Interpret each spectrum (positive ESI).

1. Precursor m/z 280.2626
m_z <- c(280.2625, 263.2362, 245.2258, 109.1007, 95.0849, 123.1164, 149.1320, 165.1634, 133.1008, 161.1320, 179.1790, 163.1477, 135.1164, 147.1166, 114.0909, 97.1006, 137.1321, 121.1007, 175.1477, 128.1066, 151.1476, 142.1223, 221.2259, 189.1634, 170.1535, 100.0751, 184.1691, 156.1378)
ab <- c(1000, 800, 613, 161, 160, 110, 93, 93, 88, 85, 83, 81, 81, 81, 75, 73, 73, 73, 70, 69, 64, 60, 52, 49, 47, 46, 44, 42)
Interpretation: Composition C18H34NO+; not identified further. Likely class: Fatty Acyls. Retention 427 s.
Fragment ions: 95.0849: C7H11+ loss of C11H23NO; 97.1006: C7H13+ loss of C11H21NO; 100.0751: C5H10NO+ loss of C13H24; 109.1007: C8H13+ loss of C10H21NO; 114.0909: C6H12NO+ loss of C12H22; 121.1007: C9H13+ loss of C9H21NO; 123.1164: C9H15+ loss of C9H19NO; 128.1066: C7H14NO+ loss of C11H20; 133.1008: C10H13+ loss of C8H21NO; 135.1164: C10H15+ loss of C8H19NO; 137.1321: C10H17+ loss of C8H17NO; 142.1223: C8H16NO+ loss of C10H18; 147.1166: C11H15+ loss of C7H19NO; 149.1320: C11H17+ loss of C7H17NO; 151.1476: C11H19+ loss of C7H15NO; 156.1378: C9H18NO+ loss of C9H16; 163.1477: C12H19+ loss of C6H15NO; 165.1634: C12H21+ loss of C6H13NO; 170.1535: C10H20NO+ loss of C8H14; 179.1790: C13H23+ loss of C5H11NO; 184.1691: C11H22NO+ loss of C7H12; 221.2259: C16H29+ loss of C2H5NO; 245.2258: C18H29+ loss of H2O + NH3; 263.2362: C18H31O+ loss of NH3; 280.2625: C18H34NO+ precursor

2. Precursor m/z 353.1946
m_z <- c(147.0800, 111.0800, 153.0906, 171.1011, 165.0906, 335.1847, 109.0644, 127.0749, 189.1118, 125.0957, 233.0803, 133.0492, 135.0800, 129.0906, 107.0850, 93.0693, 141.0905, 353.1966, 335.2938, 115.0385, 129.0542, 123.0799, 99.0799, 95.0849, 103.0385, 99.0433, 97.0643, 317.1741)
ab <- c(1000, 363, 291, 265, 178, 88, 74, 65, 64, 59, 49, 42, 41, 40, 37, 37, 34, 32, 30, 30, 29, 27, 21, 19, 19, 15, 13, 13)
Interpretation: Composition C19H29O6+; not identified further. Retention 428 s.
Fragment ions: 109.0644: C7H9O+; 111.0800: C7H11O+; 125.0957: C8H13O+; 127.0749: C7H11O2+; 133.0492: C5H9O4+; 135.0800: C9H11O+; 147.0800: C10H11O+; 153.0906: C9H13O2+; 165.0906: C10H13O2+ loss of C9H16O4; 171.1011: C9H15O3+ loss of C10H14O3; 189.1118: C9H17O4+ loss of C10H12O2; 335.1847: C19H27O5+ loss of H2O; 353.1966: C19H29O6+ precursor

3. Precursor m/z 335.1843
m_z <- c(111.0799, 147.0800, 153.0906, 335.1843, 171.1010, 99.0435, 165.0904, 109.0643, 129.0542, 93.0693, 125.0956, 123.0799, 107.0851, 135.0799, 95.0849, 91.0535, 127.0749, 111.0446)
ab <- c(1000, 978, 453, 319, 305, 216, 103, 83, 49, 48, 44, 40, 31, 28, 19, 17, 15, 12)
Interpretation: Ion formula probably C19H27O5+. Retention 433 s.
Fragment ions: 93.0693: C7H9+; 99.0435: C5H7O2+; 109.0643: C7H9O+; 111.0799: C7H11O+; 125.0956: C8H13O+; 129.0542: C6H9O3+; 147.0800: C10H11O+ loss of C9H16O4; 153.0906: C9H13O2+ loss of C10H14O3; 165.0904: C10H13O2+ loss of C9H14O3; 171.1010: C9H15O3+ loss of C10H12O2; 335.1843: C19H27O5+ precursor

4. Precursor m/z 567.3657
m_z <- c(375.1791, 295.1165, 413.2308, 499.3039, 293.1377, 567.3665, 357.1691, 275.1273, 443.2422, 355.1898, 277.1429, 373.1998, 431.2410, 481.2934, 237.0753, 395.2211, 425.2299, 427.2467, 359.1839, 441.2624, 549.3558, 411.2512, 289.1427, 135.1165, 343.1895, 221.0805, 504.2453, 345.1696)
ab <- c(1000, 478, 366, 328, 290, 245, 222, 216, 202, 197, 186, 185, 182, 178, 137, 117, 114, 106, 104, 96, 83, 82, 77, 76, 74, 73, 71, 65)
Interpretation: Composition C35H51O6+; not identified further. Retention 433 s.
Fragment ions: 135.1165: C10H15+; 221.0805: C12H13O4+; 237.0753: C12H13O5+; 275.1273: C16H19O4+; 277.1429: C16H21O4+; 289.1427: C17H21O4+; 293.1377: C16H21O5+; 295.1165: C15H19O6+; 343.1895: C21H27O4+; 345.1696: C20H25O5+; 355.1898: C22H27O4+; 357.1691: C21H25O5+; 359.1839: C21H27O5+; 373.1998: C22H29O5+ loss of C13H22O; 375.1791: C21H27O6+ loss of C14H24; 395.2211: C25H31O4+ loss of C10H20O2; 411.2512: C26H35O4+ loss of C9H16O2; 413.2308: C25H33O5+ loss of C10H18O; 425.2299: C26H33O5+ loss of C9H18O; 427.2467: C26H35O5+ loss of C9H16O; 431.2410: C25H35O6+ loss of C10H16; 441.2624: C27H37O5+ loss of C8H14O; 443.2422: C26H35O6+ loss of C9H16; 481.2934: C30H41O5+ loss of C5H10O; 499.3039: C30H43O6+ loss of C5H8; 549.3558: C35H49O5+ loss of H2O; 567.3665: C35H51O6+ precursor

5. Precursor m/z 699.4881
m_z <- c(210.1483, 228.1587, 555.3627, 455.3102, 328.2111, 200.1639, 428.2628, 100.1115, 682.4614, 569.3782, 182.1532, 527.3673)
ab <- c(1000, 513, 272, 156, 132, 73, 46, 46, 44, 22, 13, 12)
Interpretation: C36H63N3O9, seen as [M+NH4]+. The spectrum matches Enniatin A, CCC(C)C1C(=O)OC(C(C)C)C(=O)N(C)C(C(C)CC)C(=O)OC(C(C)C)C(=O)N(C)C(C(C)CC)C(=O)OC(C(C)C)C(=O)N1C (MSI level 2). Regioisomers cannot be ruled out by MS2. Retention 434 s.
Fragment ions: 100.1115: C6H14N+; 182.1532: C11H20NO+; 200.1639: C11H22NO2+; 210.1483: C12H20NO2+; 228.1587: C12H22NO3+; 328.2111: C17H30NO5+; 428.2628: C22H38NO7+; 455.3102: C24H43N2O6+; 555.3627: C29H51N2O8+ loss of C7H16N2O; 682.4614: C36H64N3O9+ loss of NH3

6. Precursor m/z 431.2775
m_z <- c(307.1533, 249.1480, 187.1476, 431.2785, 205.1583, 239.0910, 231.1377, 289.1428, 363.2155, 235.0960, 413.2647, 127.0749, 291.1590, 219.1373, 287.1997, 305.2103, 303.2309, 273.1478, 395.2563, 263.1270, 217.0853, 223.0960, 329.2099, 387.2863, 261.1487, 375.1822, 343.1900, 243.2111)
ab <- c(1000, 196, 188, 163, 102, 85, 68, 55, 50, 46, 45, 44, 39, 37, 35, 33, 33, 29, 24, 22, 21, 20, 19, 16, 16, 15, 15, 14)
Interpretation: C26H39O5+; most likely C26H38O5 as [M+H]+. No structure assigned. Retention 437 s.
Chance of each structure for C26H38O5 [M+H]+: Lupulone C, CC(C)=CCC1(CC=C(C)C)C(=O)C(C(=O)CC(C)C)=C2OC(C(C)(C)O)CC2=C1O, p=0.23; CC(C)=CCC1(O)C(=O)C(C(=O)CC(C)C)=C(O)C(CC=C(C)C)(CC=C(C)C)C1=O, p=0.06; CC(C)=CCC1(CC=C(C)C)C(=O)C(C(=O)CC(C)C)=C(O)C(C(=O)CC(C)C)=C1O, p=0.04; CCC(C)C(=O)C1=C2OC(C(C)(C)O)CC2=C(O)C(CC=C(C)C)(CC=C(C)C)C1=O, p=0.04; something else, p=0.63
Fragment ions: 127.0749: C7H11O2+; 187.1476: C14H19+; 205.1583: C14H21O+; 231.1377: C15H19O2+; 235.0960: C13H15O4+ loss of C13H24O; 239.0910: C12H15O5+ loss of C14H24; 249.1480: C15H21O3+ loss of C11H18O2; 289.1428: C17H21O4+ loss of C9H18O; 307.1533: C17H23O5+ loss of C9H16; 363.2155: C21H31O5+ loss of C5H8; 431.2785: C26H39O5+ precursor

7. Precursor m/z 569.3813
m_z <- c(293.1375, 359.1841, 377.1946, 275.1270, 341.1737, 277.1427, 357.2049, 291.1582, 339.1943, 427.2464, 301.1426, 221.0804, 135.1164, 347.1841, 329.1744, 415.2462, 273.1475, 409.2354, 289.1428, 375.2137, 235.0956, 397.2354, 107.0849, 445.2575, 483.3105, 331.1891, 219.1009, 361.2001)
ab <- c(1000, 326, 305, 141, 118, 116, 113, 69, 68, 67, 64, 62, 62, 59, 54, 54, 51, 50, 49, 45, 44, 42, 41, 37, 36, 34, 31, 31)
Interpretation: C35H53O6+; most likely C35H52O6 as [M+H]+. No structure assigned. Retention 441 s.
Fragment ions: 107.0849: C8H11+; 135.1164: C10H15+; 221.0804: C12H13O4+; 235.0956: C13H15O4+; 273.1475: C17H21O3+; 275.1270: C16H19O4+; 277.1427: C16H21O4+; 289.1428: C17H21O4+; 291.1582: C17H23O4+; 293.1375: C16H21O5+; 301.1426: C18H21O4+; 329.1744: C20H25O4+; 339.1943: C22H27O3+; 341.1737: C21H25O4+; 347.1841: C20H27O5+; 357.2049: C22H29O4+; 359.1841: C21H27O5+; 375.2137: C22H31O5+ loss of C13H22O; 377.1946: C21H29O6+ loss of C14H24; 397.2354: C25H33O4+ loss of C10H20O2; 409.2354: C26H33O4+ loss of C9H20O2; 415.2462: C25H35O5+ loss of C10H18O; 427.2464: C26H35O5+ loss of C9H18O

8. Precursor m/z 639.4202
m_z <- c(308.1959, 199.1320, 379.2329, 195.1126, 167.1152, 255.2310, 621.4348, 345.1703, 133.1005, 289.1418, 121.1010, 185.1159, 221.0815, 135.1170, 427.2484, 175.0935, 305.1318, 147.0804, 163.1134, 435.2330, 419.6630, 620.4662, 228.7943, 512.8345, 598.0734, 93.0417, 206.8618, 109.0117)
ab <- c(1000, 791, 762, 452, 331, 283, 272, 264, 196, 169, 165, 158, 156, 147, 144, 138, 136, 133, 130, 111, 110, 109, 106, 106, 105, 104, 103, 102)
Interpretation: Composition C34H59N2O9+; not identified further. Another ion of the same compound would help confirm this. Retention 444 s.
Fragment ions: 121.1010: C9H13+; 133.1005: C10H13+; 135.1170: C10H15+; 147.0804: C10H11O+; 185.1159: C10H17O3+; 195.1126: C10H15N2O2+; 199.1320: C11H19O3+; 255.2310: C16H31O2+; 289.1418: C17H21O4+; 305.1318: C24H17+; 308.1959: C18H28O4+•; 345.1703: C23H23NO2+•; 379.2329: C18H35O8+; 435.2330: C19H35N2O9+

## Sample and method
Source given for the study: soil microbial community
Acquired on: LTQ Orbitrap Velos Pro
Preparation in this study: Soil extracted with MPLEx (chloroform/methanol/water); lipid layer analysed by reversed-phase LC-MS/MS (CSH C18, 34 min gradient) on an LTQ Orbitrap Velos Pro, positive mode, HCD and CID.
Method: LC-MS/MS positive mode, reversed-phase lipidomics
Time: 90 min after wet-up
Treatment: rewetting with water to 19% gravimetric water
Material: arid grassland soil
Title: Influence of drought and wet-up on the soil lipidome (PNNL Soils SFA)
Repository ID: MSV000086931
